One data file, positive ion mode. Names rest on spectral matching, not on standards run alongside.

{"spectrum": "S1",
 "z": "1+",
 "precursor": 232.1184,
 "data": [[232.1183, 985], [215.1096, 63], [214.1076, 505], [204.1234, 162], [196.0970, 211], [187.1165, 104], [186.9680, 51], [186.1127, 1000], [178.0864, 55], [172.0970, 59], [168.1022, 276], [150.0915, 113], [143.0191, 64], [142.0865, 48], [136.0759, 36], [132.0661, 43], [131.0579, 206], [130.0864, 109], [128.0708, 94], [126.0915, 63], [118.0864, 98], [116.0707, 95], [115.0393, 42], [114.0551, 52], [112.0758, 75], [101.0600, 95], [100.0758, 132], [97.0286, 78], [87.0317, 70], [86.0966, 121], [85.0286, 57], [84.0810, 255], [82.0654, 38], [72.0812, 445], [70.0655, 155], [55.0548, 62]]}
Composition C10H18NO5+; not identified further. Likely class: Carboxylic acids and derivatives. It comes off at 17 s.
Peak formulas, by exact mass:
- 55.0548: C4H7+
- 70.0655: C4H8N+
- 72.0812: C4H10N+
- 84.0810: C5H10N+
- 85.0286: C4H5O2+
- 86.0966: C5H12N+
- 97.0286: C5H5O2+
- 100.0758: C5H10NO+
- 101.0600: C5H9O2+
- 112.0758: C6H10NO+
- 114.0551: C5H8NO2+
- 115.0393: C5H7O3+
- 116.0707: C5H10NO2+
- 118.0864: C5H12NO2+
- 126.0915: C7H12NO+
- 128.0708: C6H10NO2+
- 130.0864: C6H12NO2+
- 132.0661: C5H10NO3+
- 142.0865: C7H12NO2+
- 150.0915: C9H12NO+
- 168.1022: C9H14NO2+
- 172.0970: C8H14NO3+
- 178.0864: C10H12NO2+
- 186.1127: C9H16NO3+
- 196.0970: C10H14NO3+
- 204.1234: C9H18NO4+
- 214.1076: C10H16NO4+
- 232.1183: C10H18NO5+ precursor

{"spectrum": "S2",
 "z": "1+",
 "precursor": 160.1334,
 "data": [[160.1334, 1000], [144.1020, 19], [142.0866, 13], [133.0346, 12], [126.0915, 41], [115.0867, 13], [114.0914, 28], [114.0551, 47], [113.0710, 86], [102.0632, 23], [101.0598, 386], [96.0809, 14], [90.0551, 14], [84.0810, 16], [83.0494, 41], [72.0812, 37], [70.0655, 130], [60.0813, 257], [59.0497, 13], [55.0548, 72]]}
Composition C8H18NO2+; not identified further. It comes off at 18 s.
Peak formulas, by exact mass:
- 55.0548: C4H7+
- 60.0813: C3H10N+
- 70.0655: C4H8N+
- 72.0812: C4H10N+
- 83.0494: C5H7O+
- 84.0810: C5H10N+
- 101.0598: C5H9O2+
- 114.0914: C6H12NO+
- 126.0915: C7H12NO+
- 144.1020: C7H14NO2+
- 160.1334: C8H18NO2+ precursor

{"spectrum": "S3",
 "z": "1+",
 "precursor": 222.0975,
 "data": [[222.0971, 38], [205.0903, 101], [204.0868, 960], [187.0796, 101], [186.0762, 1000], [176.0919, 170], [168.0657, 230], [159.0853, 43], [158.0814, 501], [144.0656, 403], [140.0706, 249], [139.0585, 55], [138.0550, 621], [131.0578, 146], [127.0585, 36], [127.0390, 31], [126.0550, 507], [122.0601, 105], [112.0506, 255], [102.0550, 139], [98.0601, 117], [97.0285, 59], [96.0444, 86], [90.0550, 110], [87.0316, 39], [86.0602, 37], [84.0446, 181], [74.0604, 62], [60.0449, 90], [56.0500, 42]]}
C8H16NO6+; most likely C8H15NO6 as [M+H]+. No structure assigned. Likely class: Organooxygen compounds. It comes off at 19 s.
Possible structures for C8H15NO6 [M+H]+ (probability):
- N-Acetyl-D-Mannosamine, CC(=O)NC(C=O)C(O)C(O)C(O)CO 0.11
- N-acetylglucosamine, CC(=O)NC1C(O)OC(CO)C(O)C1O 0.10
- CN(C=O)C1C(O)OC(CO)C(O)C1O 0.04
- other 0.75
Peak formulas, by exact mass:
- 56.0500: C3H6N+
- 60.0449: C2H6NO+
- 74.0604: C3H8NO+
- 84.0446: C4H6NO+
- 90.0550: C3H8NO2+
- 96.0444: C5H6NO+
- 97.0285: C5H5O2+
- 98.0601: C5H8NO+
- 102.0550: C4H8NO2+
- 122.0601: C7H8NO+
- 126.0550: C6H8NO2+
- 138.0550: C7H8NO2+
- 140.0706: C7H10NO2+
- 144.0656: C6H10NO3+
- 158.0814: C7H12NO3+
- 168.0657: C8H10NO3+
- 176.0919: C7H14NO4+
- 186.0762: C8H12NO4+
- 204.0868: C8H14NO5+
- 222.0971: C8H16NO6+ precursor

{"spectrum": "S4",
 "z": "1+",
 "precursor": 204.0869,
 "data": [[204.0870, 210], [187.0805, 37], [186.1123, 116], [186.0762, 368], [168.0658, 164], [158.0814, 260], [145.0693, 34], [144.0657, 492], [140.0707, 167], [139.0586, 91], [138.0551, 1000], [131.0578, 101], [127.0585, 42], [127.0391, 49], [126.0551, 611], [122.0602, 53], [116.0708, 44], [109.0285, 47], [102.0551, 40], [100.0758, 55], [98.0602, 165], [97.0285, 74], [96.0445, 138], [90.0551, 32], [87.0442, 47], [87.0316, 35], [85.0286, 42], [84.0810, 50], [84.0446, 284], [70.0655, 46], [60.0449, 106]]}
Composition C8H14NO5+; not identified further. It comes off at 19 s.
Peak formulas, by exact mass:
- 60.0449: C2H6NO+
- 70.0655: C4H8N+
- 84.0446: C4H6NO+
- 84.0810: C5H10N+
- 85.0286: C4H5O2+
- 87.0442: C4H7O2+
- 96.0445: C5H6NO+
- 97.0285: C5H5O2+
- 98.0602: C5H8NO+
- 100.0758: C5H10NO+
- 109.0285: C6H5O2+
- 116.0708: C5H10NO2+
- 122.0602: C7H8NO+
- 126.0551: C6H8NO2+
- 127.0391: C6H7O3+
- 138.0551: C7H8NO2+
- 140.0707: C7H10NO2+
- 144.0657: C6H10NO3+
- 158.0814: C7H12NO3+
- 168.0658: C8H10NO3+
- 186.0762: C8H12NO4+
- 204.0870: C8H14NO5+ precursor

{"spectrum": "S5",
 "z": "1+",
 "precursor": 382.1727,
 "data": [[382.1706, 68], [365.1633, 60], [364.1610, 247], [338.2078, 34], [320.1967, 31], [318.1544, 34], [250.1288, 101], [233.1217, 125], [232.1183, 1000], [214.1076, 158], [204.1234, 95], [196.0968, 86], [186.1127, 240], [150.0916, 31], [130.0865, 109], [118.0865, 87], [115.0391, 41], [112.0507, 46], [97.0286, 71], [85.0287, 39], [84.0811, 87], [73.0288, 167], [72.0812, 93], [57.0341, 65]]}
C15H28NO10+; most likely C15H27NO10 as [M+H]+. No structure assigned. Likely class: Carboxylic acids and derivatives. It comes off at 20 s.
Peak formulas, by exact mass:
- 57.0341: C3H5O+
- 72.0812: C4H10N+
- 73.0288: C3H5O2+
- 84.0811: C5H10N+
- 97.0286: C5H5O2+
- 115.0391: C5H7O3+
- 118.0865: C5H12NO2+
- 130.0865: C6H12NO2+
- 186.1127: C9H16NO3+
- 196.0968: C10H14NO3+
- 204.1234: C9H18NO4+
- 214.1076: C10H16NO4+
- 232.1183: C10H18NO5+
- 250.1288: C10H20NO6+
- 364.1610: C15H26NO9+
- 382.1706: C15H28NO10+ precursor

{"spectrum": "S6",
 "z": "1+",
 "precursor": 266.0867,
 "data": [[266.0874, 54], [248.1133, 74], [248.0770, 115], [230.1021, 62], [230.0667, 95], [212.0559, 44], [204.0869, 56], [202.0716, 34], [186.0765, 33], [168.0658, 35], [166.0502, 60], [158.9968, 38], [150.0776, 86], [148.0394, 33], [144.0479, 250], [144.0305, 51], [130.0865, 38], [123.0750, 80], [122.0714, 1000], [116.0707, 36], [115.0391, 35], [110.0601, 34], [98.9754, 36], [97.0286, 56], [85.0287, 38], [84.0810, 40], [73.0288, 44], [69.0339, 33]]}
No confident match or formula. It comes off at 21 s.

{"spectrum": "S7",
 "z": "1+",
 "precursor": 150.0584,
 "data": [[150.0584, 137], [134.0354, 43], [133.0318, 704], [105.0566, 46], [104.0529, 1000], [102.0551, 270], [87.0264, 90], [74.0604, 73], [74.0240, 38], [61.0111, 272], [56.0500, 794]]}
[M+H]+, C5H11NO2S, CSCCC(N)C(=O)O, Methionine [level 2]. Class: Organic acids and derivatives / Carboxylic acids and derivatives. It comes off at 21 s.
Peak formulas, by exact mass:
- 56.0500: C3H6N+
- 61.0111: C2H5S+
- 74.0240: C2H4NO2+
- 74.0604: C3H8NO+
- 87.0264: C4H7S+
- 102.0551: C4H8NO2+
- 104.0529: C4H10NS+
- 133.0318: C5H9O2S+
- 150.0584: C5H12NO2S+ precursor

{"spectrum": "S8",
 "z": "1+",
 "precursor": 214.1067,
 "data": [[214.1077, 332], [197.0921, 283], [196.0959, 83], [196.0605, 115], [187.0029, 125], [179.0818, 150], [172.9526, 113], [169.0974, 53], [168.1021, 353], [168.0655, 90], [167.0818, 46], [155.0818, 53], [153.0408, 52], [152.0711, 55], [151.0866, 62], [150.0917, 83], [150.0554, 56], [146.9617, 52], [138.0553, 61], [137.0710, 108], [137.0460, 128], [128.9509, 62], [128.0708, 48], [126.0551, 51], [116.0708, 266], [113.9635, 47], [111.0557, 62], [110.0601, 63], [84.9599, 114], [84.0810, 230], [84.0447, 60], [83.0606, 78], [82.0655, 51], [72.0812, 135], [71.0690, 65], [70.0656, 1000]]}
C10H16NO4+; most likely C10H15NO4 as [M+H]+. No structure assigned. Likely class: Carboxylic acids and derivatives. It comes off at 21 s.
Peak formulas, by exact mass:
- 70.0656: C4H8N+
- 72.0812: C4H10N+
- 82.0655: C5H8N+
- 84.0447: C4H6NO+
- 84.0810: C5H10N+
- 110.0601: C6H8NO+
- 116.0708: C5H10NO2+
- 126.0551: C6H8NO2+
- 128.0708: C6H10NO2+
- 138.0553: C7H8NO2+
- 150.0554: C8H8NO2+
- 150.0917: C9H12NO+
- 152.0711: C8H10NO2+
- 168.0655: C8H10NO3+
- 168.1021: C9H14NO2+
- 214.1077: C10H16NO4+ precursor

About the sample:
Organism: Mus musculus
MS platform: Q Exactive
Strain: C57BL/6N
Method: C18 UHPLC, Q Exactive, positive mode
Material: feces
Data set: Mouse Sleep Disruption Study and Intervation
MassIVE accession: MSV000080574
